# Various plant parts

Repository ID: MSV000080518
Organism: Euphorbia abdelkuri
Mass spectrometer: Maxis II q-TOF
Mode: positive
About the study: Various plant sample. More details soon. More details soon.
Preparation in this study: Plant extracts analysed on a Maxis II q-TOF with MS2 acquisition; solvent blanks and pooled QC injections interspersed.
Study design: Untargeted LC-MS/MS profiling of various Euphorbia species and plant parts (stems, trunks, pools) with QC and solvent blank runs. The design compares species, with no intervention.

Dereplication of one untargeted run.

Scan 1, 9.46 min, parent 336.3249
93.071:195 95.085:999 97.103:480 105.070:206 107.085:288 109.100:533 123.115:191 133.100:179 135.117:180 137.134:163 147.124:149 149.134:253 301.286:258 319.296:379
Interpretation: C22H42NO+; most likely C22H41NO as [M+H]+. No structure assigned. Confidence 0.91.
Annotated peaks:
- 93.071 = C7H9+
- 95.085 = C7H11+
- 97.103 = C7H13+
- 105.070 = C8H9+
- 107.085 = C8H11+
- 109.100 = C8H13+
- 123.115 = C9H15+
- 133.100 = C10H13+
- 135.117 = C10H15+
- 137.134 = C10H17+
- 149.134 = C11H17+
- 301.286 = C22H37+
- 319.296 = C22H39O+

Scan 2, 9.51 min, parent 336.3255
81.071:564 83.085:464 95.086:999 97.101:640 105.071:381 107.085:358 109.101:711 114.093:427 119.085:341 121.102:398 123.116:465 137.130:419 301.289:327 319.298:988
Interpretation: C22H42NO+; most likely C22H41NO as [M+H]+. No structure assigned. Confidence 0.93.
Annotated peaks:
- 81.071 = C6H9+
- 83.085 = C6H11+
- 95.086 = C7H11+
- 97.101 = C7H13+
- 105.071 = C8H9+
- 107.085 = C8H11+
- 109.101 = C8H13+
- 119.085 = C9H11+
- 121.102 = C9H13+
- 123.116 = C9H15+
- 301.289 = C22H37+
- 319.298 = C22H39O+

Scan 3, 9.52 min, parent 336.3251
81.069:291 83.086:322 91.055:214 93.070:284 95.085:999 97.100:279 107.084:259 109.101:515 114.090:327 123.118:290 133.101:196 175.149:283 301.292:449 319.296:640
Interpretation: Tentative composition C22H42NO+. Confidence 0.81.
Annotated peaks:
- 81.069 = C6H9+
- 83.086 = C6H11+
- 91.055 = C7H7+
- 93.070 = C7H9+
- 95.085 = C7H11+
- 97.100 = C7H13+
- 107.084 = C8H11+
- 109.101 = C8H13+
- 114.090 = C6H12NO+
- 123.118 = C9H15+
- 133.101 = C10H13+
- 175.149 = C13H19+
- 301.292 = C22H37+
- 319.296 = C22H39O+

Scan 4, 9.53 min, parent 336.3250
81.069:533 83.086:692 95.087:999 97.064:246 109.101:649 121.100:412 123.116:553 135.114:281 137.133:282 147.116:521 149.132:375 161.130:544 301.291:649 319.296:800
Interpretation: C22H42NO+; most likely C22H41NO as [M+H]+. No structure assigned. Confidence 0.93.
Annotated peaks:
- 81.069 = C6H9+
- 83.086 = C6H11+
- 95.087 = C7H11+
- 97.064 = C6H9O+
- 109.101 = C8H13+
- 121.100 = C9H13+
- 123.116 = C9H15+
- 137.133 = C10H17+
- 147.116 = C11H15+
- 149.132 = C11H17+
- 301.291 = C22H37+
- 319.296 = C22H39O+

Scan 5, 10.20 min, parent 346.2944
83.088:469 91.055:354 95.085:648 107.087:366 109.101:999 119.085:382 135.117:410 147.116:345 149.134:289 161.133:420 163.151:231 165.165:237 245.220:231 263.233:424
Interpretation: C19H40NO4+; most likely C19H36O4 as [M+NH4]+. No structure assigned. Confidence 0.91.
Annotated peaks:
- 91.055 = C7H7+
- 95.085 = C7H11+
- 107.087 = C8H11+
- 109.101 = C8H13+
- 119.085 = C9H11+
- 135.117 = C10H15+
- 147.116 = C11H15+
- 149.134 = C11H17+
- 161.133 = C12H17+
- 165.165 = C12H21+
- 263.233 = C18H31O+

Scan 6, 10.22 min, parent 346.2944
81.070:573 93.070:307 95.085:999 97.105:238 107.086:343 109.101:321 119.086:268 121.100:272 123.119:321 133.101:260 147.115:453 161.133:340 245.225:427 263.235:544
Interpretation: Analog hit: MG 18:2 | [M+NH4]+ | delta -26.0157 | -C2H2. Ion C19H40NO4+, neutral C19H36O4. The scaffold is a hypothesis.
Annotated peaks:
- 81.070 = C6H9+
- 93.070 = C7H9+
- 95.085 = C7H11+
- 107.086 = C8H11+
- 109.101 = C8H13+
- 119.086 = C9H11+
- 121.100 = C9H13+
- 133.101 = C10H13+
- 147.115 = C11H15+
- 161.133 = C12H17+
- 245.225 = C18H29+
- 263.235 = C18H31O+

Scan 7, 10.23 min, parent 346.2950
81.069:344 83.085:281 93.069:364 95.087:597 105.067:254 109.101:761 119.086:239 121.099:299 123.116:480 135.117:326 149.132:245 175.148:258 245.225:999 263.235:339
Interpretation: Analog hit: MG 18:2 | [M+NH4]+ | delta -26.0157 | -C2H2. Likely C19H36O4, observed as [M+NH4]+. The scaffold is a hypothesis.
Annotated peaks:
- 81.069 = C6H9+
- 83.085 = C6H11+
- 93.069 = C7H9+
- 95.087 = C7H11+
- 109.101 = C8H13+
- 119.086 = C9H11+
- 123.116 = C9H15+
- 135.117 = C10H15+
- 149.132 = C11H17+
- 175.148 = C13H19+
- 245.225 = C18H29+
- 263.235 = C18H31O+

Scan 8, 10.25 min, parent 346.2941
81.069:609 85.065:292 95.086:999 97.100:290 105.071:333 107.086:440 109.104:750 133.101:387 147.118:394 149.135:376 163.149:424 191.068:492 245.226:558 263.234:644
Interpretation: C19H40NO4+; most likely C19H36O4 as [M+NH4]+. No structure assigned. Confidence 0.93.
Annotated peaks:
- 81.069 = C6H9+
- 85.065 = C5H9O+
- 95.086 = C7H11+
- 97.100 = C7H13+
- 105.071 = C8H9+
- 107.086 = C8H11+
- 133.101 = C10H13+
- 147.118 = C11H15+
- 163.149 = C12H19+
- 245.226 = C18H29+
- 263.234 = C18H31O+

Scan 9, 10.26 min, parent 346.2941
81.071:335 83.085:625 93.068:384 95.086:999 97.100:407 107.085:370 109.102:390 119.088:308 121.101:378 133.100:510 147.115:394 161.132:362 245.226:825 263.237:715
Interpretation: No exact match. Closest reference: MG 18:2 ([M+NH4]+ 372.3108), shifted by -26.0157 (-C2H2). Likely C19H36O4, observed as [M+NH4]+. The formula is firmer than the structure.
Annotated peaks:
- 81.071 = C6H9+
- 83.085 = C6H11+
- 93.068 = C7H9+
- 95.086 = C7H11+
- 97.100 = C7H13+
- 107.085 = C8H11+
- 109.102 = C8H13+
- 121.101 = C9H13+
- 133.100 = C10H13+
- 147.115 = C11H15+
- 161.132 = C12H17+
- 245.226 = C18H29+
- 263.237 = C18H31O+

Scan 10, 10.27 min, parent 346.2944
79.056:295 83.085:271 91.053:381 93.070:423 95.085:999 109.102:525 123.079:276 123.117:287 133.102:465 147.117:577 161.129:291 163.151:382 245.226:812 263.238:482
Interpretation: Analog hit: MG 18:2 | [M+NH4]+ | delta -26.0157 | -C2H2. Formula C19H36O4, [M+NH4]+. The scaffold is a hypothesis.
Annotated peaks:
- 79.056 = C6H7+
- 83.085 = C6H11+
- 91.053 = C7H7+
- 93.070 = C7H9+
- 95.085 = C7H11+
- 109.102 = C8H13+
- 123.117 = C9H15+
- 133.102 = C10H13+
- 147.117 = C11H15+
- 245.226 = C18H29+
- 263.238 = C18H31O+

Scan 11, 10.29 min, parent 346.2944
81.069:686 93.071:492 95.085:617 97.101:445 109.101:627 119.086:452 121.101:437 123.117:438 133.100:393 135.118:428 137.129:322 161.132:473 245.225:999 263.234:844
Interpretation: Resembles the [M+NH4]+ spectrum of MG 18:2 (m/z 372.3108); the precursor differs by -C2H2. Formula C19H36O4, [M+NH4]+. Treat the relationship as a lead only.
Annotated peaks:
- 81.069 = C6H9+
- 93.071 = C7H9+
- 95.085 = C7H11+
- 97.101 = C7H13+
- 109.101 = C8H13+
- 119.086 = C9H11+
- 121.101 = C9H13+
- 123.117 = C9H15+
- 133.100 = C10H13+
- 135.118 = C10H15+
- 161.132 = C12H17+
- 245.225 = C18H29+
- 263.234 = C18H31O+

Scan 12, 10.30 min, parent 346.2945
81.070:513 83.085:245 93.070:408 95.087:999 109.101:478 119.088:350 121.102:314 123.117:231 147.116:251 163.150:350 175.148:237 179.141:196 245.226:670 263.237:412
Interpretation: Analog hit: MG 18:2 | [M+NH4]+ | delta -26.0157 | -C2H2. Ion C19H40NO4+, neutral C19H36O4. Reads as C2H2 fewer. The scaffold is a hypothesis.
Annotated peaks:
- 81.070 = C6H9+
- 83.085 = C6H11+
- 93.070 = C7H9+
- 95.087 = C7H11+
- 109.101 = C8H13+
- 121.102 = C9H13+
- 123.117 = C9H15+
- 147.116 = C11H15+
- 175.148 = C13H19+
- 245.226 = C18H29+
- 263.237 = C18H31O+

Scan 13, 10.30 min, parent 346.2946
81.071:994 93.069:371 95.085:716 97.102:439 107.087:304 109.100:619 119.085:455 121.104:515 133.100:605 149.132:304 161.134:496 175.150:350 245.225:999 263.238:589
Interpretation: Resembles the [M+NH4]+ spectrum of MG 18:2 (m/z 372.3108); the precursor differs by -C2H2. Formula C19H36O4, [M+NH4]+. Suggests C2H2 fewer. The link is tentative.
Annotated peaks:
- 81.071 = C6H9+
- 93.069 = C7H9+
- 95.085 = C7H11+
- 97.102 = C7H13+
- 107.087 = C8H11+
- 109.100 = C8H13+
- 119.085 = C9H11+
- 133.100 = C10H13+
- 149.132 = C11H17+
- 161.134 = C12H17+
- 175.150 = C13H19+
- 245.225 = C18H29+
- 263.238 = C18H31O+

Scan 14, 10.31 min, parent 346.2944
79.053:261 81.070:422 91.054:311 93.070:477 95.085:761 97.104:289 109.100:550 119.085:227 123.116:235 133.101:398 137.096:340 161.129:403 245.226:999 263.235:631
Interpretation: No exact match. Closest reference: MG 18:2 ([M+NH4]+ 372.3108), shifted by -26.0157 (-C2H2). Ion C19H40NO4+, neutral C19H36O4. Reads as C2H2 fewer. The scaffold is a hypothesis.
Annotated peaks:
- 79.053 = C6H7+
- 81.070 = C6H9+
- 91.054 = C7H7+
- 93.070 = C7H9+
- 95.085 = C7H11+
- 109.100 = C8H13+
- 119.085 = C9H11+
- 123.116 = C9H15+
- 133.101 = C10H13+
- 245.226 = C18H29+
- 263.235 = C18H31O+

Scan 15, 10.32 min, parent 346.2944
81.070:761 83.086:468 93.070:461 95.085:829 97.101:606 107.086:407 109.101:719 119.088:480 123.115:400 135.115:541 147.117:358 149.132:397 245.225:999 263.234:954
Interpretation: C19H40NO4+; most likely C19H36O4 as [M+NH4]+. No structure assigned. Confidence 0.94.
Annotated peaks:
- 81.070 = C6H9+
- 83.086 = C6H11+
- 93.070 = C7H9+
- 95.085 = C7H11+
- 97.101 = C7H13+
- 107.086 = C8H11+
- 109.101 = C8H13+
- 123.115 = C9H15+
- 135.115 = C10H15+
- 147.117 = C11H15+
- 149.132 = C11H17+
- 245.225 = C18H29+
- 263.234 = C18H31O+

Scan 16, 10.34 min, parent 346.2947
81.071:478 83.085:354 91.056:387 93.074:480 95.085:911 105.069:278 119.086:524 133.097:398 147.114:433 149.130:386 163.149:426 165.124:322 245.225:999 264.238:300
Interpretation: C19H40NO4+; most likely C19H36O4 as [M+NH4]+. No structure assigned. Confidence 0.91.
Annotated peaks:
- 81.071 = C6H9+
- 83.085 = C6H11+
- 91.056 = C7H7+
- 95.085 = C7H11+
- 105.069 = C8H9+
- 119.086 = C9H11+
- 163.149 = C12H19+
- 245.225 = C18H29+

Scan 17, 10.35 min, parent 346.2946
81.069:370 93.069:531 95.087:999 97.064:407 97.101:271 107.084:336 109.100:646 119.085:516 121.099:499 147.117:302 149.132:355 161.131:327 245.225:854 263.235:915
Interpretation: C19H40NO4+; most likely C19H36O4 as [M+NH4]+. No structure assigned. Confidence 0.92.
Annotated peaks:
- 81.069 = C6H9+
- 93.069 = C7H9+
- 95.087 = C7H11+
- 97.064 = C6H9O+
- 97.101 = C7H13+
- 107.084 = C8H11+
- 109.100 = C8H13+
- 119.085 = C9H11+
- 121.099 = C9H13+
- 147.117 = C11H15+
- 149.132 = C11H17+
- 161.131 = C12H17+
- 245.225 = C18H29+
- 263.235 = C18H31O+

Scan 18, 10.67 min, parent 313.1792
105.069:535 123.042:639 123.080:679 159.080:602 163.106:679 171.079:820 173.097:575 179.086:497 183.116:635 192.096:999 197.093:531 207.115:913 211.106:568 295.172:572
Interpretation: No confident match or formula.

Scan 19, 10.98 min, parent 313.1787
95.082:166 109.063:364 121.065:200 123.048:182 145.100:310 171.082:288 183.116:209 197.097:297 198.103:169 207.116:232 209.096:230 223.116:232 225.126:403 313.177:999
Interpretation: Ion formula C20H25O3+; adduct and structure open. Confidence 0.95.
Annotated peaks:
- 109.063 = C7H9O+
- 121.065 = C8H9O+
- 145.100 = C11H13+
- 171.082 = C12H11O+
- 183.116 = C14H15+
- 197.097 = C14H13O+
- 207.116 = C16H15+
- 209.096 = C15H13O+
- 225.126 = C16H17O+
- 313.177 = precursor

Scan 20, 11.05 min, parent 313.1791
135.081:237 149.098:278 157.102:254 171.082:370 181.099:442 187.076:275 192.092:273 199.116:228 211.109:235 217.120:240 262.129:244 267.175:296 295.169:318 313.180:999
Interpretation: Ion formula C20H25O3+; adduct and structure open. Confidence 0.97.
Annotated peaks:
- 135.081 = C9H11O+
- 157.102 = C12H13+
- 171.082 = C12H11O+
- 181.099 = C14H13+
- 187.076 = C12H11O2+
- 211.109 = C15H15O+
- 217.120 = C14H17O2+
- 267.175 = C19H23O+
- 295.169 = C20H23O2+
- 313.180 = precursor

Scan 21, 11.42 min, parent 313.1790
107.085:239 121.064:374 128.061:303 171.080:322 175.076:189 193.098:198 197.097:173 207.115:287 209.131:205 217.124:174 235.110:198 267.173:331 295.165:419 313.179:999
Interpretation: Ion formula C20H25O3+; adduct and structure open. Confidence 0.90.
Annotated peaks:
- 107.085 = C8H11+
- 121.064 = C8H9O+
- 171.080 = C12H11O+
- 175.076 = C11H11O2+
- 197.097 = C14H13O+
- 207.115 = C16H15+
- 209.131 = C16H17+
- 217.124 = C14H17O2+
- 235.110 = C17H15O+
- 267.173 = C19H23O+
- 295.165 = C20H23O2+
- 313.179 = precursor

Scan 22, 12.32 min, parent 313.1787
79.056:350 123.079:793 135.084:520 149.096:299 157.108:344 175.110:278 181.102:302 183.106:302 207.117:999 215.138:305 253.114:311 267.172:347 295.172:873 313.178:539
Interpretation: Ion formula C20H25O3+; adduct and structure open. Confidence 0.94.
Annotated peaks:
- 79.056 = C6H7+
- 123.079 = C8H11O+
- 149.096 = C10H13O+
- 175.110 = C12H15O+
- 181.102 = C14H13+
- 207.117 = C16H15+
- 267.172 = C19H23O+
- 295.172 = C20H23O2+
- 313.178 = precursor

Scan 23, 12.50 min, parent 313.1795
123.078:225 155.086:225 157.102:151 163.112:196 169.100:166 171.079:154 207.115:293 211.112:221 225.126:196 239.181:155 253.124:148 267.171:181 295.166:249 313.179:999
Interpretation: Ion formula C20H25O3+; adduct and structure open. Confidence 0.97.
Annotated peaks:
- 123.078 = C8H11O+
- 155.086 = C12H11+
- 157.102 = C12H13+
- 163.112 = C11H15O+
- 169.100 = C13H13+
- 171.079 = C12H11O+
- 207.115 = C16H15+
- 211.112 = C15H15O+
- 225.126 = C16H17O+
- 239.181 = C18H23+
- 253.124 = C17H17O2+
- 267.171 = C19H23O+
- 295.166 = C20H23O2+
- 313.179 = precursor

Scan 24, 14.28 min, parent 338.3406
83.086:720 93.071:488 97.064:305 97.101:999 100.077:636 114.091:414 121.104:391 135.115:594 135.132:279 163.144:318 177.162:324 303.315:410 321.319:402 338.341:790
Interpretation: Ion formula C22H44NO+; adduct and structure open. Confidence 0.97.
Annotated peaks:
- 83.086 = C6H11+
- 93.071 = C7H9+
- 97.064 = C6H9O+
- 97.101 = C7H13+
- 100.077 = C5H10NO+
- 114.091 = C6H12NO+
- 135.115 = C10H15+
- 177.162 = C13H21+
- 338.341 = precursor

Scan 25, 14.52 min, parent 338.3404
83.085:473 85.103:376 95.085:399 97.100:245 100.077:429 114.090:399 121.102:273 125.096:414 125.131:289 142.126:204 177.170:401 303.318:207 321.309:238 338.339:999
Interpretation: Ion formula C22H44NO+; adduct and structure open. Confidence 0.91.
Annotated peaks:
- 83.085 = C6H11+
- 95.085 = C7H11+
- 97.100 = C7H13+
- 100.077 = C5H10NO+
- 114.090 = C6H12NO+
- 121.102 = C9H13+
- 125.096 = C8H13O+
- 125.131 = C9H17+
- 338.339 = precursor
